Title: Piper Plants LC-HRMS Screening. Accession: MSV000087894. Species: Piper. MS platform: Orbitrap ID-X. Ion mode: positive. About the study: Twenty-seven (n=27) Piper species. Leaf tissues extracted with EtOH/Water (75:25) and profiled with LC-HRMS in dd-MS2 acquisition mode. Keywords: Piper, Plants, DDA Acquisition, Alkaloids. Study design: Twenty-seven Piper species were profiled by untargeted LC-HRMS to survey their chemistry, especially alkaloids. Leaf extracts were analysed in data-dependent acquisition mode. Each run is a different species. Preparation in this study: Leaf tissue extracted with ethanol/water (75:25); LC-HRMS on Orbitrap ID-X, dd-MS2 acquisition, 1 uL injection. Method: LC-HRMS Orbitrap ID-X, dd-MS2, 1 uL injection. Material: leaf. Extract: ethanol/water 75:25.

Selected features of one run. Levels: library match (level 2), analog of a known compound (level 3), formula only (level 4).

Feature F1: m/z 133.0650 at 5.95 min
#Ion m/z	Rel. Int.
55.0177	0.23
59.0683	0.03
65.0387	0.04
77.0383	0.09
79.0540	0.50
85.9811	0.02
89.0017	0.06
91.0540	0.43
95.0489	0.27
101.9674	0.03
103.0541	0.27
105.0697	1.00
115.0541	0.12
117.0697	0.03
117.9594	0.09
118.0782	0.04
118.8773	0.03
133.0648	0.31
The ion is C9H9O+.
Peak formulas, by exact mass: 55.0177 C3H3O+; 77.0383 C6H5+; 79.0540 C6H7+; 91.0540 C7H7+; 95.0489 C6H7O+; 103.0541 C8H7+; 105.0697 C8H9+; 115.0541 C9H7+; 133.0648 precursor

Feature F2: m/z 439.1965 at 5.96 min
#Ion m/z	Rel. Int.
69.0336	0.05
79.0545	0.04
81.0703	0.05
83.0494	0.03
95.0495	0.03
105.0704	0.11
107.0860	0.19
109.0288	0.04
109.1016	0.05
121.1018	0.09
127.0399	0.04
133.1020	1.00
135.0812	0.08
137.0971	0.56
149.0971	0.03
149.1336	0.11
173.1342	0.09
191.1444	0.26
The ion is C22H31O9+. Another ion of the same compound would help confirm this.
Peak formulas, by exact mass: 69.0336 C4H5O+; 79.0545 C6H7+; 81.0703 C6H9+; 105.0704 C8H9+; 107.0860 C8H11+; 109.1016 C8H13+; 121.1018 C9H13+; 133.1020 C10H13+; 135.0812 C9H11O+

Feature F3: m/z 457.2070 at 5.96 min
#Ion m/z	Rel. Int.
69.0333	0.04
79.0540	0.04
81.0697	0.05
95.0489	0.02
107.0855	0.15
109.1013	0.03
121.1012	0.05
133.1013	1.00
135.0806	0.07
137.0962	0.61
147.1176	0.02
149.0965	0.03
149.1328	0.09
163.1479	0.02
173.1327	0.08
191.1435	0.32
The ion is C22H33O10+. Likely class: Fatty Acyls.
Peak formulas, by exact mass: 81.0697 C6H9+; 107.0855 C8H11+; 121.1012 C9H13+; 133.1013 C10H13+; 135.0806 C9H11O+; 137.0962 C9H13O+; 149.1328 C11H17+; 173.1327 C13H17+; 191.1435 C13H19O+

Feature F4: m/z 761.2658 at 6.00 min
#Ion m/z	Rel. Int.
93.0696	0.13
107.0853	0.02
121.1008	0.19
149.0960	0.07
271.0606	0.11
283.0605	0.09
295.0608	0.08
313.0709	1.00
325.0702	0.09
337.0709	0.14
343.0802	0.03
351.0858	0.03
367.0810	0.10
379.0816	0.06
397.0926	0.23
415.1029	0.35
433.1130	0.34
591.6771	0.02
C37H45O17+; most likely C37H44O17 as [M+H]+. No structure assigned. Likely class: Flavonoids.
Peak formulas, by exact mass: 93.0696 C7H9+; 121.1008 C9H13+; 149.0960 C10H13O+; 271.0606 C15H11O5+; 283.0605 C16H11O5+; 295.0608 C17H11O5+; 313.0709 C17H13O6+; 325.0702 C18H13O6+; 337.0709 C19H13O6+; 367.0810 C20H15O7+; 379.0816 C21H15O7+; 397.0926 C21H17O8+; 415.1029 C21H19O9+; 433.1130 C21H21O10+

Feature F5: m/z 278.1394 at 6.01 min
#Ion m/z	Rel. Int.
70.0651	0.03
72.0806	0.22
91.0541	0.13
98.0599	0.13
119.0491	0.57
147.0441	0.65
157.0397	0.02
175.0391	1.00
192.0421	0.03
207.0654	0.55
C15H20NO4+; most likely C15H19NO4 as [M+H]+. No structure assigned. Likely class: Cinnamic acids and derivatives.
Peak formulas, by exact mass: 72.0806 C4H10N+; 91.0541 C7H7+; 98.0599 C5H8NO+; 119.0491 C8H7O+; 147.0441 C9H7O2+; 175.0391 C10H7O3+; 207.0654 C11H11O4+
Candidates for C15H19NO4 [M+H]+, with the chance of each: COc1cc(C=CC(=O)N2CCCC2)cc(OC)c1O (in silico): 15%; something else: 85%

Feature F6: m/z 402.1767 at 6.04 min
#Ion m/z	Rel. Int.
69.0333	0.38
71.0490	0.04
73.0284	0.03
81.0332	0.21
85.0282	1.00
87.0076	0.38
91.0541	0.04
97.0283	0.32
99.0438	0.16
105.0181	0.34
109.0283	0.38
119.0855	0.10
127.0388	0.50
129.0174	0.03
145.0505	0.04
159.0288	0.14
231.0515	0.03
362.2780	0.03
C18H28NO9+; most likely C18H24O9 as [M+NH4]+. No structure assigned.
Peak formulas, by exact mass: 69.0333 C4H5O+; 71.0490 C4H7O+; 81.0332 C5H5O+; 85.0282 C4H5O2+; 87.0076 C3H3O3+; 91.0541 C7H7+; 97.0283 C5H5O2+; 99.0438 C5H7O2+; 105.0181 C3H5O4+; 109.0283 C6H5O2+; 119.0855 C9H11+; 127.0388 C6H7O3+; 159.0288 C6H7O5+
Candidates for C18H24O9 [M+NH4]+, with the chance of each: O=C(O)CC(=O)OCC1OC(OCCCc2ccccc2)C(O)C(O)C1O (in silico): 18%; something else: 82%

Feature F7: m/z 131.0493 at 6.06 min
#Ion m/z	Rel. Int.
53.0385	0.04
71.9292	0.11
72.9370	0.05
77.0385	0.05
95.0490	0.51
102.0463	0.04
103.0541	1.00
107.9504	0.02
The ion is C9H7O+.
Peak formulas, by exact mass: 77.0385 C6H5+; 103.0541 C8H7+

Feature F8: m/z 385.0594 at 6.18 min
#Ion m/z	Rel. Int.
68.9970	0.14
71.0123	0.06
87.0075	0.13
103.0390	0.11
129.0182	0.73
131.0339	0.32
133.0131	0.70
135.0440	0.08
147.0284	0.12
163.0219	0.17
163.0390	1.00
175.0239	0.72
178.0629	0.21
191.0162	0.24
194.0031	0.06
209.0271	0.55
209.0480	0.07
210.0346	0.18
C16H17O9S+ fits the precursor and fragments; [M+H]+ of C16H16O9S. Structure not assigned.
Peak formulas, by exact mass: 68.9970 C3HO2+; 71.0123 C3H3O2+; 87.0075 C3H3O3+; 103.0390 C4H7O3+; 129.0182 C5H5O4+; 131.0339 C5H7O4+; 133.0131 C4H5O5+; 135.0440 C8H7O2+; 147.0284 C5H7O5+; 163.0219 C9H7OS+; 163.0390 C9H7O3+; 175.0239 C6H7O6+; 178.0629 C10H10O3+•; 191.0162 C10H7O2S+; 209.0271 C10H9O3S+; 210.0346 C10H10O3S+•

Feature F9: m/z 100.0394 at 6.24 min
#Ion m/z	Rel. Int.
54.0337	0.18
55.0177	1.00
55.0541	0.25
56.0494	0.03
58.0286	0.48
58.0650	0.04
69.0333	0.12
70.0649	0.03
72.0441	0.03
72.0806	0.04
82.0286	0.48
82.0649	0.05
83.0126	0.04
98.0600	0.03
The ion is C4H6NO2+. Possibly formed in the source.
Peak formulas, by exact mass: 54.0337 C3H4N+; 55.0177 C3H3O+; 58.0286 C2H4NO+; 82.0286 C4H4NO+; 83.0126 C4H3O2+

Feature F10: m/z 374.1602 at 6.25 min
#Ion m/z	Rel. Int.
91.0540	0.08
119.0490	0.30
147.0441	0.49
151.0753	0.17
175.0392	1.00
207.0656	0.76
The ion is C20H24NO6+. Likely class: Cinnamic acids and derivatives.
Peak formulas, by exact mass: 91.0540 C7H7+; 119.0490 C8H7O+; 147.0441 C9H7O2+; 151.0753 C9H11O2+; 175.0392 C10H7O3+; 207.0656 C11H11O4+

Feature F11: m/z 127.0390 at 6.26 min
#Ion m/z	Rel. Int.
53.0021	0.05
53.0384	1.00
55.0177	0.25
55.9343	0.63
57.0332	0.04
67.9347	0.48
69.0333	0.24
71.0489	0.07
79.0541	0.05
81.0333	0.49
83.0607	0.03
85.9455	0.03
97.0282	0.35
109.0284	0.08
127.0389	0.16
The ion is C6H7O3+.
Peak formulas, by exact mass: 53.0021 C3HO+; 53.0384 C4H5+; 55.0177 C3H3O+; 57.0332 C3H5O+; 69.0333 C4H5O+; 71.0489 C4H7O+; 81.0333 C5H5O+; 97.0282 C5H5O2+; 109.0284 C6H5O2+; 127.0389 precursor

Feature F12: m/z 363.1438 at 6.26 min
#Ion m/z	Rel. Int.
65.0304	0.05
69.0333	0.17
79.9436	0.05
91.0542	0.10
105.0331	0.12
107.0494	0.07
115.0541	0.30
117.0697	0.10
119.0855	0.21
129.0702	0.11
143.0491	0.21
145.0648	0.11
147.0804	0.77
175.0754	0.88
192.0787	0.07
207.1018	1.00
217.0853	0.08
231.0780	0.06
Best ion formula, uncertain: C19H23O7+.
Peak formulas, by exact mass: 69.0333 C4H5O+; 91.0542 C7H7+; 105.0331 C7H5O+; 107.0494 C7H7O+; 115.0541 C9H7+; 117.0697 C9H9+; 119.0855 C9H11+; 129.0702 C10H9+; 143.0491 C10H7O+; 145.0648 C10H9O+; 147.0804 C10H11O+; 175.0754 C11H11O2+; 207.1018 C12H15O3+; 217.0853 C13H13O3+

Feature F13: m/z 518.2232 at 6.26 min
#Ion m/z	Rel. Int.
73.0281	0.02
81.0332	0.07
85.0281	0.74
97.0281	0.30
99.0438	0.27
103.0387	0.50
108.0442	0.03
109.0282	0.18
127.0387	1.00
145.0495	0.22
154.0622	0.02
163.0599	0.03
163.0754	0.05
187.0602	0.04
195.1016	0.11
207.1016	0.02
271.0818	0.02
C23H36NO12+; most likely C23H32O12 as [M+NH4]+. No structure assigned. Likely class: Saccharolipids.
Peak formulas, by exact mass: 81.0332 C5H5O+; 85.0281 C4H5O2+; 97.0281 C5H5O2+; 99.0438 C5H7O2+; 103.0387 C4H7O3+; 109.0282 C6H5O2+; 127.0387 C6H7O3+; 145.0495 C6H9O4+; 163.0754 C10H11O2+; 195.1016 C11H15O3+
Candidates for C23H32O12 [M+NH4]+, with the chance of each: C=CCc1cc(OC)c(OC2OC(COC(=O)CC(C)(O)CC(=O)O)C(O)C(O)C2O)c(OC)c1 (in silico): 22%; something else: 78%

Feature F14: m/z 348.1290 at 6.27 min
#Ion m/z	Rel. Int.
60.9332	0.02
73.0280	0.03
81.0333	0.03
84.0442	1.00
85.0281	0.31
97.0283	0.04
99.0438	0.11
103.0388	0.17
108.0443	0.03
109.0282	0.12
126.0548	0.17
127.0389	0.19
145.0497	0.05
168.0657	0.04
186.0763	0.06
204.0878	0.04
The ion is C14H22NO9+. Likely class: Organooxygen compounds.
Peak formulas, by exact mass: 84.0442 C4H6NO+; 85.0281 C4H5O2+; 97.0283 C5H5O2+; 99.0438 C5H7O2+; 103.0388 C4H7O3+; 109.0282 C6H5O2+; 126.0548 C6H8NO2+; 127.0389 C6H7O3+; 145.0497 C6H9O4+; 186.0763 C8H12NO4+

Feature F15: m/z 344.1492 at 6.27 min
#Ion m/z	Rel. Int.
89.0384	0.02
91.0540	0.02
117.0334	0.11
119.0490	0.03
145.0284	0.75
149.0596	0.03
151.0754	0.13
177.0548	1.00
Level 2: n-feruloyl-3-methoxytyramine | C19H21NO5 | [M+H]+ | O(C)c1cc(CCN=C(O)C=Cc2ccc(O)c(OC)c2)ccc1O. (Cinnamic acids and derivatives).
Peak formulas, by exact mass: 117.0334 C8H5O+; 119.0490 C8H7O+; 145.0284 C9H5O2+; 149.0596 C9H9O2+; 151.0754 C9H11O2+; 177.0548 C10H9O3+

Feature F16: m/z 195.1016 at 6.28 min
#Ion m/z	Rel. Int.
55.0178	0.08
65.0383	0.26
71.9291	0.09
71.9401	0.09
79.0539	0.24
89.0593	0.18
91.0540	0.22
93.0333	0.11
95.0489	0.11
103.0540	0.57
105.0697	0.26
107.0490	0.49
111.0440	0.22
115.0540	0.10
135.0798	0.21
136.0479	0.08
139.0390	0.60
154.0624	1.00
The ion is C11H15O3+.
Peak formulas, by exact mass: 55.0178 C3H3O+; 65.0383 C5H5+; 79.0539 C6H7+; 91.0540 C7H7+; 93.0333 C6H5O+; 95.0489 C6H7O+; 103.0540 C8H7+; 105.0697 C8H9+; 107.0490 C7H7O+; 111.0440 C6H7O2+; 115.0540 C9H7+; 135.0798 C9H11O+; 139.0390 C7H7O3+; 154.0624 C8H10O3+•

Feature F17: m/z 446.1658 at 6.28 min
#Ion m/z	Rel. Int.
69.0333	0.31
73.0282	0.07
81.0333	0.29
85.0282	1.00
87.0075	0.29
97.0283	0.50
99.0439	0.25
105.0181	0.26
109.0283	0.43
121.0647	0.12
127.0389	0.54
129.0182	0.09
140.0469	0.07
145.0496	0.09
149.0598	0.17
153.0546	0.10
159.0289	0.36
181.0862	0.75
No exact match. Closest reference: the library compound, Cc1cc(OC2OC(COC(=O)CC(=O)O)C(O)C(O)C2O)c(C(C)C)cc1O ([M+NH4]+ 432.1864), shifted by +13.9793 (+O -H2). So [M+NH4]+ of C19H24O11. Reads as CH2 oxidized to a carbonyl. The scaffold is a hypothesis.
Peak formulas, by exact mass: 69.0333 C4H5O+; 73.0282 C3H5O2+; 81.0333 C5H5O+; 85.0282 C4H5O2+; 87.0075 C3H3O3+; 97.0283 C5H5O2+; 99.0439 C5H7O2+; 105.0181 C3H5O4+; 109.0283 C6H5O2+; 127.0389 C6H7O3+; 129.0182 C5H5O4+; 145.0496 C6H9O4+; 149.0598 C9H9O2+; 159.0289 C6H7O5+

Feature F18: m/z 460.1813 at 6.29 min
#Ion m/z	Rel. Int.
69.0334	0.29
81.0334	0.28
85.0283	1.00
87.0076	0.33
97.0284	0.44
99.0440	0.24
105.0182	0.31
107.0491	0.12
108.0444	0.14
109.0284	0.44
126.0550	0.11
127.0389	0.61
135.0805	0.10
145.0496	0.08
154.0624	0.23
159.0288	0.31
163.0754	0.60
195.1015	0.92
C20H30NO11+; most likely C20H26O11 as [M+NH4]+. No structure assigned.
Peak formulas, by exact mass: 69.0334 C4H5O+; 81.0334 C5H5O+; 85.0283 C4H5O2+; 87.0076 C3H3O3+; 97.0284 C5H5O2+; 99.0440 C5H7O2+; 105.0182 C3H5O4+; 107.0491 C7H7O+; 109.0284 C6H5O2+; 127.0389 C6H7O3+; 135.0805 C9H11O+; 145.0496 C6H9O4+; 154.0624 C8H10O3+•; 159.0288 C6H7O5+; 163.0754 C10H11O2+; 195.1015 C11H15O3+
Candidates for C20H26O11 [M+NH4]+, with the chance of each: C=CCc1cc(OC)c(OC2OC(COC(=O)CC(=O)O)C(O)C(O)C2O)c(OC)c1 (in silico): 11%; something else: 89%

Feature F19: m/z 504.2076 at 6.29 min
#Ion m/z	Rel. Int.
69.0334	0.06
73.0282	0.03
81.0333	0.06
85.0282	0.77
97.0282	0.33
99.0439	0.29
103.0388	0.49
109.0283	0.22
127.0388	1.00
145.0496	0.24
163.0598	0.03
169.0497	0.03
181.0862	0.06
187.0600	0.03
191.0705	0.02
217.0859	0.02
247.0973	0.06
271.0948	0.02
C22H34NO12+; most likely C22H30O12 as [M+NH4]+. No structure assigned. Likely class: Saccharolipids.
Peak formulas, by exact mass: 69.0334 C4H5O+; 81.0333 C5H5O+; 85.0282 C4H5O2+; 97.0282 C5H5O2+; 99.0439 C5H7O2+; 103.0388 C4H7O3+; 109.0283 C6H5O2+; 127.0388 C6H7O3+; 145.0496 C6H9O4+; 181.0862 C10H13O3+

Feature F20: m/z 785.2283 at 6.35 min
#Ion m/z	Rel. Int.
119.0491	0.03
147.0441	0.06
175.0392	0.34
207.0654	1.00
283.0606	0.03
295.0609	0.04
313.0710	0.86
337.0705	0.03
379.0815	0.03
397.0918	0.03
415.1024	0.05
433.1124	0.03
The ion is C38H41O18+. Likely class: Flavonoids.
Peak formulas, by exact mass: 147.0441 C9H7O2+; 175.0392 C10H7O3+; 207.0654 C11H11O4+; 313.0710 C17H13O6+; 415.1024 C21H19O9+

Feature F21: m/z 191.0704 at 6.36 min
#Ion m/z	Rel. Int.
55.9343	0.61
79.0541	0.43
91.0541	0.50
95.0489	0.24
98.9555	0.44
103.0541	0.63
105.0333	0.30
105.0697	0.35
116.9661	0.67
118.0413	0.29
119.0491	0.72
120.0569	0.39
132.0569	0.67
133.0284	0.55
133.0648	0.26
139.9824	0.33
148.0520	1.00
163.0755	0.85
The ion is C11H11O3+. Likely class: Cinnamic acids and derivatives.
Peak formulas, by exact mass: 79.0541 C6H7+; 91.0541 C7H7+; 95.0489 C6H7O+; 103.0541 C8H7+; 105.0333 C7H5O+; 105.0697 C8H9+; 118.0413 C8H6O+•; 119.0491 C8H7O+; 120.0569 C8H8O+•; 132.0569 C9H8O+•; 133.0284 C8H5O2+; 133.0648 C9H9O+; 148.0520 C9H8O2+•; 163.0755 C10H11O2+

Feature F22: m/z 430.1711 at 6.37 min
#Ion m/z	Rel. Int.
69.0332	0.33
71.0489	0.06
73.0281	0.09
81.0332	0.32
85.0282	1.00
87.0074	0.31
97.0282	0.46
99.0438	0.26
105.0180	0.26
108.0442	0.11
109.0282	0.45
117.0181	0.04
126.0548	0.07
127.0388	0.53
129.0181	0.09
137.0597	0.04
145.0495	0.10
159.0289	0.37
C19H28NO10+; most likely C19H24O10 as [M+NH4]+. No structure assigned.
Peak formulas, by exact mass: 69.0332 C4H5O+; 71.0489 C4H7O+; 73.0281 C3H5O2+; 81.0332 C5H5O+; 85.0282 C4H5O2+; 87.0074 C3H3O3+; 97.0282 C5H5O2+; 99.0438 C5H7O2+; 105.0180 C3H5O4+; 109.0282 C6H5O2+; 127.0388 C6H7O3+; 129.0181 C5H5O4+; 145.0495 C6H9O4+; 159.0289 C6H7O5+
Candidates for C19H24O10 [M+NH4]+, with the chance of each: C=CCc1ccc(OC2OC(COC(=O)CC(=O)O)C(O)C(O)C2O)c(OC)c1: 26%; something else: 74%

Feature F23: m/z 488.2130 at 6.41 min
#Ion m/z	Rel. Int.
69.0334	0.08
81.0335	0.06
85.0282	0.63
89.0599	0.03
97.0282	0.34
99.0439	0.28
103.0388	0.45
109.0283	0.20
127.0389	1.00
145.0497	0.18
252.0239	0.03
C22H34NO11+; most likely C22H30O11 as [M+NH4]+. No structure assigned. Likely class: Saccharolipids.
Peak formulas, by exact mass: 69.0334 C4H5O+; 81.0335 C5H5O+; 85.0282 C4H5O2+; 97.0282 C5H5O2+; 99.0439 C5H7O2+; 103.0388 C4H7O3+; 109.0283 C6H5O2+; 127.0389 C6H7O3+; 145.0497 C6H9O4+
Candidates for C22H30O11 [M+NH4]+, with the chance of each: C=CCc1ccc(OC2OC(COC(=O)CC(C)(O)CC(=O)O)C(O)C(O)C2O)c(OC)c1 (in silico): 15%; something else: 85%

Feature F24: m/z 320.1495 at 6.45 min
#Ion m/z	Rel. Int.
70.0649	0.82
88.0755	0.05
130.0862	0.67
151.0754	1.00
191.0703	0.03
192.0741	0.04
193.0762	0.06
Best ion formula, uncertain: C17H22NO5+.
Peak formulas, by exact mass: 70.0649 C4H8N+; 88.0755 C4H10NO+; 130.0862 C6H12NO2+; 151.0754 C9H11O2+

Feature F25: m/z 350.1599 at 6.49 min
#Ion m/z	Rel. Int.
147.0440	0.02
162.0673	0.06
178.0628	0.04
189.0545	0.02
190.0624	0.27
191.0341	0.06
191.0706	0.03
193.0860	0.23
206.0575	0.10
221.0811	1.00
The ion is C18H24NO6+.
Peak formulas, by exact mass: 190.0624 C11H10O3+•; 191.0341 C10H7O4+; 193.0860 C11H13O3+; 221.0811 C12H13O4+

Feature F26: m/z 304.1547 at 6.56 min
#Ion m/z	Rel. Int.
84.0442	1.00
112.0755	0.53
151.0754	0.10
The ion is C17H22NO4+.
Peak formulas, by exact mass: 84.0442 C4H6NO+; 112.0755 C6H10NO+; 151.0754 C9H11O2+

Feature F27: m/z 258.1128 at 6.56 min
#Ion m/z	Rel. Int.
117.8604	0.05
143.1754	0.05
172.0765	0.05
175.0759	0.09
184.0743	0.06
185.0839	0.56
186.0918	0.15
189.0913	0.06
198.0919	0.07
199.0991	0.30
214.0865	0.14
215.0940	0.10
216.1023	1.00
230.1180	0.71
The ion is C15H16NO3+.
Peak formulas, by exact mass: 172.0765 C11H10NO+; 175.0759 C11H11O2+; 185.0839 C12H11NO+•; 186.0918 C12H12NO+; 189.0913 C12H13O2+; 198.0919 C13H12NO+; 199.0991 C13H13NO+•; 214.0865 C13H12NO2+; 215.0940 C13H13NO2+•; 216.1023 C13H14NO2+; 230.1180 C14H16NO2+

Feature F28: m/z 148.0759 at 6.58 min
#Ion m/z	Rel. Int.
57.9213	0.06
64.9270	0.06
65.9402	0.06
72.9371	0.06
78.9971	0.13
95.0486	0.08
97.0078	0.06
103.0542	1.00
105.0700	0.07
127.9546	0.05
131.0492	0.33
The ion is C9H10NO+. Likely class: Cinnamic acids and derivatives.
Peak formulas, by exact mass: 95.0486 C6H7O+; 103.0542 C8H7+; 105.0700 C8H9+; 131.0492 C9H7O+

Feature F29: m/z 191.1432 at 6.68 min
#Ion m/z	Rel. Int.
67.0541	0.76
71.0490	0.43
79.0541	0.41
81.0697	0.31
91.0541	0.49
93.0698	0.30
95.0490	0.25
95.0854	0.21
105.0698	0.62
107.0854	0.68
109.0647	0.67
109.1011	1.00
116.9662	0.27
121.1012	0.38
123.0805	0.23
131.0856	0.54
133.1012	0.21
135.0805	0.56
The ion is C13H19O+.
Peak formulas, by exact mass: 67.0541 C5H7+; 71.0490 C4H7O+; 79.0541 C6H7+; 81.0697 C6H9+; 91.0541 C7H7+; 93.0698 C7H9+; 95.0490 C6H7O+; 95.0854 C7H11+; 105.0698 C8H9+; 107.0854 C8H11+; 109.0647 C7H9O+; 109.1011 C8H13+; 121.1012 C9H13+; 123.0805 C8H11O+; 131.0856 C10H11+; 133.1012 C10H13+; 135.0805 C9H11O+
Candidates for C13H18O [M+H]+, with the chance of each: 4-(2,6,6-trimethylcyclohex-2-en-1-ylidene)but-3-en-2-one, CC(=O)C=C=C1C(C)=CCCC1(C)C: 23%; 4-(6,6-dimethyl-2-bicyclo[3.1.1]hept-2-enyl)but-3-en-2-one, CC(=O)C=CC1=CCC2CC1C2(C)C: 15%; something else: 62%
